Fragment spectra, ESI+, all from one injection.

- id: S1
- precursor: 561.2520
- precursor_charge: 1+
mz[70.065]=10 = C4H8N+
mz[72.081]=21 = C4H10N+
mz[84.045]=45 = C4H6NO+
mz[85.042]=6
mz[86.097]=7 = C5H12N+
mz[88.040]=22 = C3H6NO2+
mz[101.071]=100 = C4H9N2O+
mz[132.102]=21 = C6H14NO2+
mz[155.082]=7 = C7H11N2O2+
mz[185.056]=37 = C7H9N2O4+
mz[203.067]=25 = C7H11N2O5+
mz[231.062]=34 = C8H11N2O6+
mz[248.088]=12 = C8H14N3O6+
mz[298.320]=6
mz[359.122]=44 = C15H21NO9+•
mz[430.156]=8
mz[445.372]=7
mz[497.846]=6
END
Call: Ion C22H37N6O11+, likely [M+H]+ of C22H36N6O11; structure open. Eluted at 85 s.
Chance of each structure for C22H36N6O11 [M+H]+: 0.16 CC(C)CC(NC(=O)C(C)NC(=O)C(CCC(N)=O)NC(=O)C(CC(=O)O)NC(=O)C(N)CC(=O)O)C(=O)O (in silico); 0.06 CCC(C)C(NC(=O)C(C)NC(=O)C(CCC(N)=O)NC(=O)C(CC(=O)O)NC(=O)C(N)CC(=O)O)C(=O)O (in silico); 0.78 not listed

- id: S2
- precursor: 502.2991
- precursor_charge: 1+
mz[60.056]=8
mz[70.066]=20 = C4H8N+
mz[74.060]=36 = C3H8NO+
mz[86.097]=56 = C5H12N+
mz[112.087]=6 = C5H10N3+
mz[115.087]=7 = C5H11N2O+
mz[116.071]=9 = C5H10NO2+
mz[143.118]=3 = C7H15N2O+
mz[156.114]=11 = C7H14N3O+
mz[158.093]=17 = C6H12N3O2+
mz[175.119]=43 = C6H15N4O2+
mz[187.144]=24 = C9H19N2O2+
mz[197.093]=9 = C9H13N2O3+
mz[215.103]=19 = C9H15N2O4+
mz[215.139]=8 = C10H19N2O3+
mz[271.175]=10 = C10H21N7O2+•
mz[282.182]=7 = C14H24N3O3+
mz[502.299]=100 = C21H40N7O7+ (precursor)
END
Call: Ion C21H40N7O7+, likely [M+H]+ of C21H39N7O7; structure open. Likely class: Carboxylic acids and derivatives. Eluted at 94 s.

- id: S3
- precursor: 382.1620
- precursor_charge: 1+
mz[60.045]=8 = C2H6NO+
mz[70.066]=100 = C4H8N+
mz[72.081]=23 = C4H10N+
mz[74.060]=12 = C3H8NO+
mz[84.045]=10 = C4H6NO+
mz[84.081]=40 = C5H10N+
mz[86.097]=36 = C5H12N+
mz[102.055]=8 = C4H8NO2+
mz[120.081]=84 = C8H10N+
mz[126.055]=15 = C6H8NO2+
mz[129.103]=14 = C6H13N2O+
mz[130.087]=8 = C6H12NO2+
mz[154.049]=10 = C7H8NO3+
mz[166.086]=32 = C9H12NO2+
mz[169.097]=9 = C8H13N2O2+
mz[171.077]=28 = C7H11N2O3+
mz[189.087]=65 = C7H13N2O4+ (loss of C10H11NO3)
mz[217.083]=44 = C8H13N2O5+ (loss of C9H11NO2)
END
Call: Ion C17H24N3O7+, likely [M+H]+ of C17H23N3O7; structure open. Eluted at 82 s.
Chance of each structure for C17H23N3O7 [M+H]+: 0.09 Asp-Thr-Phe, CC(O)C(NC(=O)C(N)CC(=O)O)C(=O)NC(Cc1ccccc1)C(=O)O; 0.07 Ser-Glu-Phe, NC(CO)C(=O)NC(CCC(=O)O)C(=O)NC(Cc1ccccc1)C(=O)O; 0.04 Glu-Ser-Phe, NC(CCC(=O)O)C(=O)NC(CO)C(=O)NC(Cc1ccccc1)C(=O)O; 0.80 not listed

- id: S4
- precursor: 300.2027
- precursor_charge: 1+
mz[70.066]=38
mz[72.081]=16
mz[84.045]=8
mz[84.081]=3
mz[86.097]=17
mz[89.060]=100 = C4H9O2+
mz[107.071]=3
mz[110.071]=4
mz[129.103]=3
mz[133.086]=61 = C6H13O3+ (loss of C6H17NO4)
mz[141.102]=4
mz[169.098]=9
mz[177.112]=13
mz[229.155]=9
mz[283.111]=3
mz[283.174]=30 = C12H27O7+ (loss of NH3)
END
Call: Composition C12H30NO7+; not identified further. Likely class: Organooxygen compounds. Eluted at 98 s.

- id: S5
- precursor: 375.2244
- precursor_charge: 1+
mz[60.045]=20 = C2H6NO+
mz[70.065]=28 = C4H8N+
mz[72.081]=82 = C4H10N+
mz[84.045]=3
mz[84.081]=14 = C5H10N+
mz[86.097]=28 = C5H12N+
mz[101.071]=3
mz[110.072]=3
mz[118.087]=30 = C5H12NO2+
mz[129.102]=15 = C6H13N2O+
mz[143.118]=92 = C7H15N2O+
mz[159.113]=41 = C7H15N2O2+
mz[171.113]=41 = C8H15N2O2+
mz[175.107]=3
mz[187.108]=19 = C8H15N2O3+ (loss of C8H16N2O3)
mz[205.119]=100 = C8H17N2O4+ (loss of C8H14N2O2)
mz[258.146]=9 = C11H20N3O4+ (loss of C5H11NO2)
mz[286.177]=3
END
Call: Ion C16H31N4O6+, likely [M+H]+ of C16H30N4O6; structure open. Likely class: Polypeptides. Eluted at 80 s.

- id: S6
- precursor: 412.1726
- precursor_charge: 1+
mz[60.045]=60 = C2H6NO+
mz[70.066]=38 = C4H8N+
mz[72.081]=18 = C4H10N+
mz[74.060]=32 = C3H8NO+
mz[84.045]=9 = C4H6NO+
mz[84.081]=19 = C5H10N+
mz[86.097]=11 = C5H12N+
mz[129.102]=16 = C6H13N2O+
mz[136.076]=62 = C8H10NO+
mz[165.055]=28 = C9H9O3+
mz[169.061]=19 = C7H9N2O3+
mz[182.081]=100 = C9H12NO3+
mz[188.071]=9 = C11H10NO2+
mz[213.087]=10 = C9H13N2O4+ (loss of C9H13NO4)
mz[223.108]=26 = C11H15N2O3+ (loss of C7H11NO5)
mz[269.114]=46 = C12H17N2O5+ (loss of C6H9NO3)
mz[334.141]=23 = C16H20N3O5+ (loss of C2H6O3)
mz[376.150]=18 = C18H22N3O6+ (loss of 2 H2O)
END
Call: Ion C18H26N3O8+, likely [M+H]+ of C18H25N3O8; structure open. Likely class: Polypeptides. Eluted at 74 s.

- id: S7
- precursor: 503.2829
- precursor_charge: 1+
mz[60.045]=8 = C2H6NO+
mz[72.081]=100 = C4H10N+
mz[84.045]=8 = C4H6NO+
mz[118.086]=13 = C5H12NO2+
mz[154.098]=35 = C7H12N3O+
mz[155.082]=34 = C7H11N2O2+
mz[159.113]=22 = C7H15N2O2+
mz[172.108]=34 = C7H14N3O2+
mz[182.093]=54 = C8H12N3O2+
mz[183.077]=12 = C8H11N2O3+
mz[187.108]=21 = C8H15N2O3+
mz[200.103]=41 = C8H14N3O3+
mz[205.119]=45 = C8H17N2O4+
mz[236.140]=12 = C12H18N3O2+
mz[281.161]=12 = C13H21N4O3+
mz[282.144]=19 = C13H20N3O4+
mz[299.171]=42
mz[485.272]=12 = C21H37N6O7+ (loss of H2O)
END
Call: Ion C21H39N6O8+, likely [M+H]+ of C21H38N6O8; structure open. Likely class: Carboxylic acids and derivatives. Eluted at 118 s.
Chance of each structure for C21H38N6O8 [M+H]+: 0.22 CC(NC(=O)C(N)CCC(N)=O)C(=O)NC(C(=O)NC(CO)C(=O)NC(C(=O)O)C(C)C)C(C)C (in silico); 0.78 not listed

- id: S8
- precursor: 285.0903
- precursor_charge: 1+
mz[70.066]=9 = C4H8N+
mz[72.081]=6 = C4H10N+
mz[86.097]=3
mz[89.060]=2
mz[134.060]=15 = C8H8NO+ (loss of C4H9NO3S)
mz[140.071]=3
mz[149.072]=6 = C8H9N2O+ (loss of C4H8O3S)
mz[150.055]=37 = C8H8NO2+ (loss of C4H9NO2S)
mz[152.071]=100 = C8H10NO2+ (loss of C4H7NO2S)
mz[166.074]=2
mz[189.067]=2
mz[219.076]=3
mz[221.093]=3
mz[225.070]=2
mz[233.093]=11 = C12H13N2O3+ (loss of H4OS)
mz[234.100]=23 = C12H14N2O3+•
mz[267.080]=3
mz[285.091]=49 = C12H17N2O4S+ (precursor)
END
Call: Formula only (level 4): C12H16N2O4S, [M+H]+. Eluted at 98 s.

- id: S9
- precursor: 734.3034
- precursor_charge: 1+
mz[70.066]=19 = C4H8N+
mz[84.081]=25 = C5H10N+
mz[129.102]=100 = C6H13N2O+
mz[130.106]=4
mz[139.857]=3
mz[185.093]=3
mz[209.092]=4 = C10H13N2O3+
mz[213.087]=3
mz[226.118]=21 = C10H16N3O3+
mz[244.130]=12 = C11H14N7+
mz[336.934]=3
mz[362.138]=4
mz[408.207]=3
mz[722.753]=3
END
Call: Composition C29H48N7O13S+; not identified further. Likely class: Polypeptides. Eluted at 79 s.

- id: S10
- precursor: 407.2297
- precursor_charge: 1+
mz[70.065]=35 = C4H8N+
mz[72.081]=5 = C4H10N+
mz[74.061]=4 = C3H8NO+
mz[84.081]=39 = C5H10N+
mz[86.097]=16 = C5H12N+
mz[101.108]=5 = C5H13N2+
mz[110.071]=5 = C5H8N3+
mz[116.071]=5 = C5H10NO2+
mz[120.081]=100 = C8H10N+
mz[129.103]=44 = C6H13N2O+
mz[130.087]=32 = C6H12NO2+
mz[133.172]=4
mz[147.113]=32 = C6H15N2O2+
mz[206.129]=3
mz[237.049]=4
mz[294.181]=16 = C15H24N3O3+ (loss of C5H7NO2)
mz[397.389]=4
mz[407.229]=38 = C20H31N4O5+ (precursor)
END
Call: Ion C20H31N4O5+, likely [M+H]+ of C20H30N4O5; structure open. Likely class: Polypeptides. Eluted at 94 s.
Chance of each structure for C20H30N4O5 [M+H]+: 0.22 CC(=O)NC(C)C(=O)NC(Cc1ccccc1)C(=O)NC(CCCCN)C(=O)O (in silico); 0.78 not listed

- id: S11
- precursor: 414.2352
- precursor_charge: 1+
mz[70.066]=100 = C4H8N+
mz[72.081]=18 = C4H10N+
mz[74.060]=4
mz[75.056]=6 = C2H7N2O+
mz[84.045]=8 = C4H6NO+
mz[84.081]=21 = C5H10N+
mz[86.097]=39 = C5H12N+
mz[101.071]=7 = C4H9N2O+
mz[110.071]=6 = C5H8N3+
mz[127.087]=6 = C6H11N2O+
mz[129.066]=4 = C5H9N2O2+
mz[129.102]=18 = C6H13N2O+
mz[130.086]=5 = C6H12NO2+
mz[147.113]=5 = C6H15N2O2+
mz[155.082]=23 = C7H11N2O2+
mz[169.062]=6 = C7H9N2O3+
mz[186.088]=6 = C7H12N3O3+
mz[229.155]=46 = C11H21N2O3+ (loss of C7H11N3O3)
END
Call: Ion C18H32N5O6+, likely [M+H]+ of C18H31N5O6; structure open. Eluted at 61 s.

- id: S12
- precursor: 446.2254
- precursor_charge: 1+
mz[70.066]=33 = C4H8N+
mz[72.081]=25 = C4H10N+
mz[84.044]=21 = C4H6NO+
mz[86.097]=23 = C5H12N+
mz[88.039]=39 = C3H6NO2+
mz[102.055]=12 = C4H8NO2+
mz[115.050]=12 = C4H7N2O2+
mz[129.066]=10 = C5H9N2O2+
mz[132.102]=34 = C6H14NO2+
mz[133.061]=100 = C4H9N2O3+
mz[143.118]=12 = C7H15N2O+
mz[203.140]=22 = C9H19N2O3+
mz[209.056]=10 = C9H9N2O4+
mz[226.083]=20 = C9H12N3O4+
mz[227.066]=25 = C9H11N2O5+
mz[244.093]=93 = C9H14N3O5+
mz[245.095]=6
mz[315.130]=21 = C12H19N4O6+ (loss of C6H13NO2)
END
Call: Ion C18H32N5O8+, likely [M+H]+ of C18H31N5O8; structure open. Eluted at 75 s.
Chance of each structure for C18H31N5O8 [M+H]+: 0.11 CC(C)CC(NC(=O)C(C)NC(=O)C(CCC(N)=O)NC(=O)C(N)CC(=O)O)C(=O)O (in silico); 0.04 CCC(C)C(NC(=O)C(C)NC(=O)C(CCC(N)=O)NC(=O)C(N)CC(=O)O)C(=O)O (in silico); 0.85 not listed
